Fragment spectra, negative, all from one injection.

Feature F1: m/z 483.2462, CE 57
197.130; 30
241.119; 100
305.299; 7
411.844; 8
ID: The ion is C22H35N4O8-. Likely class: Carboxylic acids and derivatives. This ion alone may not settle the call. (p = 0.98). Retention time: 101 s.
Peak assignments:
- 197.130 C10H17N2O2-

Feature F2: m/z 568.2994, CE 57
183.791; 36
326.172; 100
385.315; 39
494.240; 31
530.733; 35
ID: Not annotated. Retention time: 99 s.

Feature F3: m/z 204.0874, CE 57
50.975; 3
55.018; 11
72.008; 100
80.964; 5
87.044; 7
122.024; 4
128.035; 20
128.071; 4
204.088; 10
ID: The ion is C8H14NO5-. Likely class: Carboxylic acids and derivatives. (p = 0.99). Retention time: 102 s.
Peak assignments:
- 204.088 C8H14NO5- precursor
- 128.035 C5H6NO3- (loss of C3H8O2)
- 87.044 C4H7O2-
- 72.008 C2H2NO2-
- 55.018 C3H3O-

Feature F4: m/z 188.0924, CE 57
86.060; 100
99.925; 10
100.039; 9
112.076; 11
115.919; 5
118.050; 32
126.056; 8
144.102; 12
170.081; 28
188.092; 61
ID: Ion C8H14NO4-, likely [M-H]- of C8H15NO4; structure open. (p = 0.99). Retention time: 87 s.
Peak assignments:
- 188.092 C8H14NO4- precursor
- 170.081 C8H12NO3- (loss of H2O)
- 144.102 C7H14NO2- (loss of CO2)
- 126.056 C6H8NO2- (loss of C2H6O2)
- 118.050 C4H8NO3- (loss of C4H6O)
- 112.076 C6H10NO- (loss of C2H4O3)
- 100.039 C4H6NO2- (loss of C4H8O2)
- 86.060 C4H8NO-
Possible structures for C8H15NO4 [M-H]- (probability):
- 2 -(Butylamido)-4-hydroxybutanoic acid, CCCC(=O)NC(CCO)C(=O)O: 20%
- 4-hydroxy-2-(2-methylpropanoylamino)butanoic acid, CC(C)C(=O)NC(CCO)C(=O)O (in silico): 3%
- other: 77%

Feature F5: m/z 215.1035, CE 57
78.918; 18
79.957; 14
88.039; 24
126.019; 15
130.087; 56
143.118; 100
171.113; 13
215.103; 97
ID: Ion C9H15N2O4-, likely [M-H]- of C9H16N2O4; structure open. (p = 0.99). Retention time: 80 s.
Peak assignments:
- 215.103 C9H15N2O4- precursor
- 171.113 C8H15N2O2- (loss of CO2)
- 143.118 C7H15N2O- (loss of C2O3)
- 130.087 C6H12NO2- (loss of C3H3NO2)
- 126.019 C5H4NO3- (loss of C4H11NO)
- 88.039 C3H6NO2-
Possible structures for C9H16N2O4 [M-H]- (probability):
- 2-[(2-formamidoacetyl)amino]-4-methylpentanoic acid, CC(C)CC(NC(=O)CNC=O)C(=O)O: 29%
- CCC(C)C(NC(=O)CNC=O)C(=O)O (in silico): 13%
- 2-[(2-formamidoacetyl)-methylamino]-3-methylbutanoic acid, CC(C)C(C(=O)O)N(C)C(=O)CNC=O: 4%
- other: 54%

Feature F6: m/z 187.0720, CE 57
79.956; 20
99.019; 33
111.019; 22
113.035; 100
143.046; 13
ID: The ion is C7H11N2O4-. (p = 1.00). Retention time: 108 s.
Peak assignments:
- 143.046 C5H7N2O3- (loss of C2H4O)
- 113.035 C4H5N2O2- (loss of C3H6O2)
- 111.019 C4H3N2O2- (loss of C3H8O2)
- 99.019 C3H3N2O2- (loss of C4H8O2)

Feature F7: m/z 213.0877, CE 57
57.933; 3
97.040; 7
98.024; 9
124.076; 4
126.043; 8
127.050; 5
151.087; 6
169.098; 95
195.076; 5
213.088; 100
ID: The ion is C9H13N2O4-. (p = 1.00). Retention time: 102 s.
Peak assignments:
- 213.088 C9H13N2O4- precursor
- 195.076 C9H11N2O3- (loss of H2O)
- 169.098 C8H13N2O2- (loss of CO2)
- 151.087 C8H11N2O- (loss of CH2O3)
- 127.050 C5H7N2O2- (loss of C4H6O2)
- 124.076 C7H10NO- (loss of C2H3NO3)
- 98.024 C4H4NO2-
- 97.040 C4H5N2O-

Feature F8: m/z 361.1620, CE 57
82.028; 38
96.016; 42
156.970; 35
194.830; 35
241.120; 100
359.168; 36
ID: No annotation. Retention time: 96 s.

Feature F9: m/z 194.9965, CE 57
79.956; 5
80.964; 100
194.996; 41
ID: Ion C5H7O6S-, likely [M-H]- of C5H8O6S; structure open. (p = 0.99). Retention time: 97 s.
Peak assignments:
- 194.996 C5H7O6S- precursor
- 80.964 HO3S-
Possible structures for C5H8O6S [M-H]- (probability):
- O=C(O)C(=O)CCCS(=O)(=O)O (in silico): 7%
- 2-oxo-4-sulfopentanoic acid, CC(CC(=O)C(=O)O)S(=O)(=O)O: 5%
- COC(=O)C(=O)CCS(=O)(=O)O (in silico): 3%
- other: 85%

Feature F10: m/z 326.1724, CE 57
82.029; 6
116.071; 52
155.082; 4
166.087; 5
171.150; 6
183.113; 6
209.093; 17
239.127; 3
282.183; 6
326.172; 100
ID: The ion is C15H24N3O5-. (p = 1.00). Retention time: 98 s.
Peak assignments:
- 326.172 C15H24N3O5- precursor
- 239.127 C13H19O4- (loss of C2H5N3O)
- 209.093 C10H13N2O3-
- 183.113 C9H15N2O2-
- 171.150 C9H19N2O-
- 166.087 C9H12NO2-
- 155.082 C7H11N2O2-
- 116.071 C5H10NO2-
- 82.029 C4H4NO-

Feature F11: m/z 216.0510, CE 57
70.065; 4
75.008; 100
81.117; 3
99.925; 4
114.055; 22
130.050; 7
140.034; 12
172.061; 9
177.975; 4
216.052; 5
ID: Ion C8H10NO6-, likely [M-H]- of C8H11NO6; structure open. (p = 0.98). Retention time: 98 s.
Peak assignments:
- 216.052 C8H10NO6- precursor
- 172.061 C7H10NO4- (loss of CO2)
- 140.034 C6H6NO3- (loss of C2H4O3)
- 130.050 C5H8NO3- (loss of C3H2O3)
- 114.055 C5H8NO2-
- 75.008 C2H3O3-
Possible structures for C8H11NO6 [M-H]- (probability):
- O=C(O)COC(=O)N1CCCC1C(=O)O (in silico): 15%
- other: 85%

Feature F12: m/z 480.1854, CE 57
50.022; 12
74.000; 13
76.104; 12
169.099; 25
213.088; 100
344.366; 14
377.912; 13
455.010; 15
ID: No annotation. Retention time: 104 s.

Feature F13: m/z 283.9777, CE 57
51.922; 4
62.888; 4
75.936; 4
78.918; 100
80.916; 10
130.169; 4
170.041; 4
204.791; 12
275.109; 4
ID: Unknown. Retention time: 81 s.

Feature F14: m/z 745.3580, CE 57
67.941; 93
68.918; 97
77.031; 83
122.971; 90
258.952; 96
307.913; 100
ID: Not annotated. Retention time: 111 s.

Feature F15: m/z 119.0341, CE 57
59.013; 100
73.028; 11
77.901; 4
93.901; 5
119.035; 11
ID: The ion is C4H7O4-. (p = 0.93). Retention time: 98 s.
Peak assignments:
- 119.035 C4H7O4- precursor
- 73.028 C3H5O2- (loss of CH2O2)
- 59.013 C2H3O2- (loss of C2H4O2)

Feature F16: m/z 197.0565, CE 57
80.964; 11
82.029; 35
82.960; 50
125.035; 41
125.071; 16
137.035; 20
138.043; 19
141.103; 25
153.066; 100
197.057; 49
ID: The ion is C8H9N2O4-. (p = 1.00). Retention time: 94 s.
Peak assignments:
- 197.057 C8H9N2O4- precursor
- 153.066 C7H9N2O2- (loss of CO2)
- 137.035 C6H5N2O2- (loss of C2H4O2)
- 125.071 C6H9N2O- (loss of C2O3)
- 125.035 C5H5N2O2- (loss of C3H4O2)
- 82.029 C4H4NO-

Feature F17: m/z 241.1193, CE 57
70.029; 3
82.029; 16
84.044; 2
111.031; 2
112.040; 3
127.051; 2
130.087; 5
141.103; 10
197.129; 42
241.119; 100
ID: Ion C11H17N2O4-, likely [M-H]- of C11H18N2O4; structure open. (p = 0.98). Retention time: 100 s.
Peak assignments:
- 241.119 C11H17N2O4- precursor
- 197.129 C10H17N2O2- (loss of CO2)
- 141.103 C7H13N2O-
- 130.087 C6H12NO2-
- 127.051 C5H7N2O2-
- 112.040 C5H6NO2-
- 82.029 C4H4NO-
- 70.029 C3H4NO-
Possible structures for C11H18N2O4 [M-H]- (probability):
- Pyroglutamylleucine, CC(C)CC(NC(=O)C1CCC(=O)N1)C(=O)O: 41%
- PyroglutamylIsoleucine, CCC(C)C(NC(=O)C1CCC(=O)N1)C(=O)O: 28%
- 2-[(5-oxopyrrolidine-2-carbonyl)amino]hexanoic acid, CCCCC(NC(=O)C1CCC(=O)N1)C(=O)O: 5%
- other: 26%

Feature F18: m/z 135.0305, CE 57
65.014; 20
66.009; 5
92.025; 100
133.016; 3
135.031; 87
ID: Ion C5H3N4O-, likely [M-H]- of C5H4N4O; structure open. (p = 1.00). Retention time: 104 s.
Peak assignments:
- 135.031 C5H3N4O- precursor
- 92.025 C4H2N3- (loss of HNCO)
- 65.014 C3HN2- (loss of C2H2N2O)
Possible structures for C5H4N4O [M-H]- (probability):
- Hypoxanthine, Oc1ncnc2nc[nH]c12: 26%
- Allopurinol, Oc1ncnc2n[nH]cc12: 16%
- 2-Hydroxypurine, O=c1ncc2[nH]cnc2[nH]1: 5%
- other: 53%

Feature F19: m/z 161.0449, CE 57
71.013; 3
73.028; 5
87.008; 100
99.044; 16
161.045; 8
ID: The ion is C6H9O5-. (p = 1.00). Retention time: 88 s.
Peak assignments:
- 161.045 C6H9O5- precursor
- 99.044 C5H7O2- (loss of CH2O3)
- 87.008 C3H3O3- (loss of C3H6O2)
- 73.028 C3H5O2- (loss of C3H4O3)

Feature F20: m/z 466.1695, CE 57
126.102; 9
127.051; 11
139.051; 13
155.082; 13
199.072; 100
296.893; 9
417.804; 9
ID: Not annotated. Retention time: 104 s.

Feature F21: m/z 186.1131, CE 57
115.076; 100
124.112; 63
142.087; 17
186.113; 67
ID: Ion C9H16NO3-, likely [M-H]- of C9H17NO3; structure open. (p = 0.99). Retention time: 108 s.
Peak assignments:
- 186.113 C9H16NO3- precursor
- 142.087 C7H12NO2- (loss of C2H4O)
- 124.112 C8H14N- (loss of CH2O3)
- 115.076 C6H11O2- (loss of C3H5NO)
Possible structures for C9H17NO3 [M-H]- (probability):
- 4-methyl-2-(2-oxopropylamino)pentanoic acid, CC(=O)CNC(CC(C)C)C(=O)O: 50%
- 3-methyl-2-(2-oxopropylamino)pentanoic acid, CCC(C)C(NCC(C)=O)C(=O)O: 5%
- other: 45%

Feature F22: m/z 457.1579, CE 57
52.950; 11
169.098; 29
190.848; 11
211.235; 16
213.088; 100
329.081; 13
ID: No confident match or formula. Retention time: 103 s.

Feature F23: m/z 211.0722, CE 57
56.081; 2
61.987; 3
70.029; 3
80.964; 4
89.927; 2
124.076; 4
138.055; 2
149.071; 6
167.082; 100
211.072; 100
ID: The ion is C9H11N2O4-. (p = 1.00). Retention time: 108 s.
Peak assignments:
- 211.072 C9H11N2O4- precursor
- 167.082 C8H11N2O2- (loss of CO2)
- 149.071 C8H9N2O- (loss of CH2O3)

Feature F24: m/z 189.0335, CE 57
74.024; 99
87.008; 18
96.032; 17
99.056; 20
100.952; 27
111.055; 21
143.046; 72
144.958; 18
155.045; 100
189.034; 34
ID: Ion C6H9N2O3S-, likely [M-H]- of C6H10N2O3S; structure open. (p = 0.99). Retention time: 94 s.
Peak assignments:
- 189.034 C6H9N2O3S- precursor
- 155.045 C6H7N2O3- (loss of H2S)
- 143.046 C5H7N2O3- (loss of CH2S)
- 111.055 C5H7N2O- (loss of CH2O2S)
- 99.056 C4H7N2O- (loss of C2H2O2S)
- 87.008 C3H3O3-
- 74.024 C2H4NO2-
Possible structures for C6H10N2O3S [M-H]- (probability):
- 2-[[(4R)-1,3-thiazolidine-4-carbonyl]amino]acetic acid, O=C(O)CNC(=O)C1CSCN1 (in silico): 23%
- other: 77%

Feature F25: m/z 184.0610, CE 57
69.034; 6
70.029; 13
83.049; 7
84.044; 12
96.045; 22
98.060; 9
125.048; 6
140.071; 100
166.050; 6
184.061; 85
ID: Ion C8H10NO4-, likely [M-H]- of C8H11NO4; structure open. (p = 0.98). Retention time: 91 s.
Peak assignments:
- 184.061 C8H10NO4- precursor
- 166.050 C8H8NO3- (loss of H2O)
- 140.071 C7H10NO2- (loss of CO2)
- 98.060 C5H8NO- (loss of C3H2O3)
- 96.045 C5H6NO- (loss of C3H4O3)
- 84.044 C4H6NO-
- 83.049 C5H7O-
- 70.029 C3H4NO-
- 69.034 C4H5O-

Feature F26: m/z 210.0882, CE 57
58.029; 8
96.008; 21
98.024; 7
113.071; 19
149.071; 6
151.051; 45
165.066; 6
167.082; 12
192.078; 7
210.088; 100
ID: The ion is C9H12N3O3-. (p = 0.93). Retention time: 86 s.
Peak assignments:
- 210.088 C9H12N3O3- precursor
- 192.078 C9H10N3O2- (loss of H2O)
- 167.082 C8H11N2O2- (loss of HNCO)
- 165.066 C8H9N2O2- (loss of CH3NO)
- 151.051 C7H7N2O2- (loss of C2H5NO)
- 149.071 C8H9N2O- (loss of CH3NO2)
- 113.071 C5H9N2O- (loss of C4H3NO2)
- 98.024 C4H4NO2-
- 96.008 C4H2NO2-
- 58.029 C2H4NO-

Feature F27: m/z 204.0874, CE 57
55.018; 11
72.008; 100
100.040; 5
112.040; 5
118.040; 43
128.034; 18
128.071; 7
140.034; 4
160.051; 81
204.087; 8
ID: The ion is C8H14NO5-. (p = 0.97). Retention time: 76 s.
Peak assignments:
- 204.087 C8H14NO5- precursor
- 140.034 C6H6NO3- (loss of C2H8O2)
- 128.071 C6H10NO2- (loss of C2H4O3)
- 128.034 C5H6NO3- (loss of C3H8O2)
- 112.040 C5H6NO2- (loss of C3H8O3)
- 100.040 C4H6NO2-
- 72.008 C2H2NO2-
- 55.018 C3H3O-
Possible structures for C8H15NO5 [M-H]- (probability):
- COC(=O)C(C)NC(C(=O)O)C(C)O (in silico): 10%
- CCC(NC(C(=O)O)C(C)O)C(=O)O: 9%
- other: 81%

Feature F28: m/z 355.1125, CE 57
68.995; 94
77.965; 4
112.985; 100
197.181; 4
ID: The ion is C13H18F3N2O6-. This ion alone may not settle the call. (p = 0.98). Retention time: 100 s.
Peak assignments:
- 112.985 C2F3O2-
- 68.995 CF3-

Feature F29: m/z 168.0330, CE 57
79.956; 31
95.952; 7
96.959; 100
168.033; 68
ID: The ion is C4H10NO4S-. Likely class: Organic sulfuric acids and derivatives. (p = 1.00). Retention time: 92 s.
Peak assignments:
- 168.033 C4H10NO4S- precursor
- 96.959 HO4S- (loss of C4H9N)

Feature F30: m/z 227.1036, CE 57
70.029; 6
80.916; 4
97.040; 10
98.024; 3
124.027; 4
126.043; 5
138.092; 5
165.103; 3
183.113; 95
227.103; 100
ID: The ion is C10H15N2O4-. Likely class: Carboxylic acids and derivatives. May be an in-source fragment. (p = 1.00). Retention time: 77 s.
Peak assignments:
- 227.103 C10H15N2O4- precursor
- 183.113 C9H15N2O2- (loss of CO2)
- 138.092 C8H12NO- (loss of C2H3NO3)
- 97.040 C4H5N2O-
- 70.029 C3H4NO-

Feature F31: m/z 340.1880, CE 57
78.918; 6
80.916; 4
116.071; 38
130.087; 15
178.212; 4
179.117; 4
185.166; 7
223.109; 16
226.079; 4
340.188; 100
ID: The ion is C16H26N3O5-. (p = 0.98). Retention time: 79 s.
Peak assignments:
- 340.188 C16H26N3O5- precursor
- 223.109 C11H15N2O3-
- 185.166 C10H21N2O-
- 179.117 C10H15N2O-
- 130.087 C6H12NO2-
- 116.071 C5H10NO2-

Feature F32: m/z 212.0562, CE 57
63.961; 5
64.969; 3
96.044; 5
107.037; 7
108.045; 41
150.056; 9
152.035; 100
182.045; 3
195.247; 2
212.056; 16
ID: The ion is C9H10NO5-. (p = 0.99). Retention time: 93 s.
Peak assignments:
- 212.056 C9H10NO5- precursor
- 152.035 C7H6NO3- (loss of C2H4O2)
- 150.056 C8H8NO2- (loss of CH2O3)
- 108.045 C6H6NO-
- 96.044 C5H6NO-

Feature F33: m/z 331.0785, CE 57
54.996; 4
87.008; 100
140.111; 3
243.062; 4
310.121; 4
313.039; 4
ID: No confident match or formula. Retention time: 100 s.

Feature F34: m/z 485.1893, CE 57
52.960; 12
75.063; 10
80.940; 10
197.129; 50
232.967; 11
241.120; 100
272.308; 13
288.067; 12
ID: Unknown. Retention time: 98 s.

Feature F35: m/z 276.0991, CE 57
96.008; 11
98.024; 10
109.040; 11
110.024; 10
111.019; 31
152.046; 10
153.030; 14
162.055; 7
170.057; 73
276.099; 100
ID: Ion C13H14N3O4-, likely [M-H]- of C13H15N3O4; structure open. (p = 0.92). Retention time: 102 s.
Peak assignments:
- 276.099 C13H14N3O4- precursor
- 170.057 C6H8N3O3-
- 162.055 C9H8NO2-
- 153.030 C6H5N2O3-
- 152.046 C6H6N3O2-
- 111.019 C4H3N2O2-
- 110.024 C5H4NO2-
- 109.040 C5H5N2O-
- 98.024 C4H4NO2-
- 96.008 C4H2NO2-
Possible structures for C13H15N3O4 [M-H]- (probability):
- NC(=O)CC1NC(=O)C(Cc2ccc(O)cc2)NC1=O (in silico): 18%
- O=C1CNC(=O)C(Cc2ccc(O)cc2)NC(=O)CN1 (in silico): 3%
- other: 79%

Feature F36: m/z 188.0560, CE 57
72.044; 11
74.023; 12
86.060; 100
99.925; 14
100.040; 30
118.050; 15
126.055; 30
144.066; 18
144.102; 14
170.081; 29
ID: The ion is C7H10NO5-. (p = 1.00). Retention time: 80 s.
Peak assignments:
- 144.066 C6H10NO3- (loss of CO2)
- 126.055 C6H8NO2- (loss of CH2O3)
- 118.050 C4H8NO3- (loss of C3H2O2)
- 100.040 C4H6NO2- (loss of C3H4O3)
- 86.060 C4H8NO-
- 74.023 C2H4NO2-
- 72.044 C3H6NO-

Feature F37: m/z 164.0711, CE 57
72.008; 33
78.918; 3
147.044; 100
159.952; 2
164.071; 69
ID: Ion C9H10NO2-, likely [M-H]- of C9H11NO2; structure open. (p = 0.95). Retention time: 79 s.
Peak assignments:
- 164.071 C9H10NO2- precursor
- 147.044 C9H7O2- (loss of NH3)
- 72.008 C2H2NO2- (loss of C7H8)
Possible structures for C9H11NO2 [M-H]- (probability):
- Phenylalanine, NC(Cc1ccccc1)C(=O)O: 38%
- other: 62%

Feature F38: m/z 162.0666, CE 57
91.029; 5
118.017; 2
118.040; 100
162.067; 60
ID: Best ion formula, uncertain: C8H8N3O-. (p = 0.72). Retention time: 100 s.
Peak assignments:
- 162.067 C8H8N3O- precursor
- 118.040 C6H4N3- (loss of C2H4O)
- 91.029 C5H3N2- (loss of C3H5NO)

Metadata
Instrument: Thermo Q Exactive HF hybrid Orbitrap
Treatment: Trihexyphenidylhydrochloride
Medium: Brain Heart Infusion
Dose: 20 µM
Run type: medium control
Material: bacterial growth medium
Run details: sample source: bacterial growth media
Title: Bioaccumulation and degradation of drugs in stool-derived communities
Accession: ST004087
